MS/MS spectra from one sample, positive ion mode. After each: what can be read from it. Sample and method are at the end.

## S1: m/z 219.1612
very strong [> 60 %]: 127.112 [C8H15O+ (C3H8O3 lost)] 201.148 [C11H21O3+ (H2O lost)]
medium [5–25 %]: 90.974 99.049 109.118 145.118 146.122 146.141 148.977 176.986 177.976 194.992 198.147 201.947 202.149 202.179 213.969
Interpretation: [M+H]+ of MG 8:0, C11H22O4. Observed at 260 s.

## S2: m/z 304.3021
very strong [> 60 %]: 304.301 [precursor]
medium [5–25 %]: 91.054 [C7H7+] 212.239 [C14H30N+ (C7H8 lost)] 213.242
weak [≤ 5 %]: 90.974 107.962 112.154 136.106 150.945 151.098 171.100 199.072 202.827 209.893 210.238 234.943 249.924 255.285 261.985 264.079 299.728 302.287
Interpretation: Composition C21H38N+; not identified further. Observed at 344 s.

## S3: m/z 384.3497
very strong [> 60 %]: 338.341 [C22H44NO+ (CH2O2 lost)]
medium [5–25 %]: 97.065 [C6H9O+] 97.097 111.080 [C7H11O+] 121.099 124.124 125.129 153.135 156.140 174.081 205.193 223.204 [C15H27O+ (C8H19NO2 lost)] 235.230 251.233 254.249 [C16H32NO+ (C7H14O2 lost)] 280.273 320.327 321.312 326.360 339.345 340.350 359.339
Interpretation: Composition C23H46NO3+; not identified further. Observed at 513 s.

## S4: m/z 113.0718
very strong [> 60 %]: 86.060 [C4H8NO+ (HCN lost)]
strong [25–60 %]: 87.062 109.997 113.068
medium [5–25 %]: 101.028
Interpretation: C5H9N2O+; most likely C5H8N2O as [M+H]+. No structure assigned. Observed at 236 s.

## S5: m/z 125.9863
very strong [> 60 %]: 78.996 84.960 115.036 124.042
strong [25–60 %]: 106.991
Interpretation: No annotation. Observed at 249 s.

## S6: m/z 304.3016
very strong [> 60 %]: 304.301 [precursor]
medium [5–25 %]: 91.053 [C7H7+] 212.237 [C14H30N+ (C7H8 lost)]
weak [≤ 5 %]: 89.056 91.077 92.059 109.108 113.146 126.151 136.113 [C9H14N+ (C12H24 lost)] 194.918 213.245 225.881 241.136 245.965 260.799 263.155 265.124 265.814 276.890 283.917 302.302
Interpretation: Composition C21H38N+; not identified further. Class: Benzene and substituted derivatives. Observed at 345 s.

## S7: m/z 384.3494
very strong [> 60 %]: 338.344 [C22H44NO+ (CH2O2 lost)]
strong [25–60 %]: 339.348
medium [5–25 %]: 95.087 97.105 114.105 123.118 136.127 142.124 149.131 172.065 205.203 225.072 239.084 248.947 286.882 296.285 303.305 [C22H39+ (CH7NO3 lost)] 319.151 321.326 347.085 350.189 362.799
Interpretation: Composition C23H46NO3+; not identified further. Observed at 442 s.

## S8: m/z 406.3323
very strong [> 60 %]: 406.329 [precursor]
strong [25–60 %]: 360.323 [C22H43NNaO+ (CH2O2 lost)]
medium [5–25 %]: 130.008 184.882 200.229 236.130 252.868 361.334 404.320 404.380
weak [≤ 5 %]: 365.397 367.666 378.774 402.937 402.973 403.309
Interpretation: Composition C23H45NNaO3+; not identified further. Another ion of the same compound would help confirm this. Observed at 504 s.

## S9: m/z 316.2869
very strong [> 60 %]: 280.262 [C18H34NO+ (2 H2O lost)]
strong [25–60 %]: 250.253 [C17H32N+ (CH6O3 lost)]
medium [5–25 %]: 83.051 103.072 104.069 112.055 184.005 196.228 197.190 [C13H25O+ (C5H13NO2 lost)] 248.236 [C17H30N+ (CH8O3 lost)] 249.245 250.276 259.823 260.236 262.252 [C18H32N+ (3 H2O lost)] 263.235 [C18H31O+ (2 H2O + NH3 lost)] 268.261 [C17H34NO+ (CH4O2 lost)] 278.251 281.238 281.266 298.281 314.363
Interpretation: Composition C18H38NO3+; not identified further. Observed at 292 s.
Structure candidates for C18H34O3 [M+NH4]+, most likely first: FA 18:1+1O, CCCCCCCCC1OC1CCCCCCCC(=O)O 0.10; not listed 0.90

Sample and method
Source: Homo sapiens
Mass spectrometer: maXis
Study design: Skin molecules were sampled by swabbing the hands of volunteers and their mobile phones to test whether traces of a person can be detected on objects. Runs cover several hand samples per volunteer plus one phone sample.
Material: hand skin swab
Extract: ethanol-water (1:1)
Clinical group: healthy
Method: C18 reverse phase, ESI positive, maXis
Dataset: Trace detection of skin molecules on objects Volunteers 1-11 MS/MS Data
Keywords: proteomics
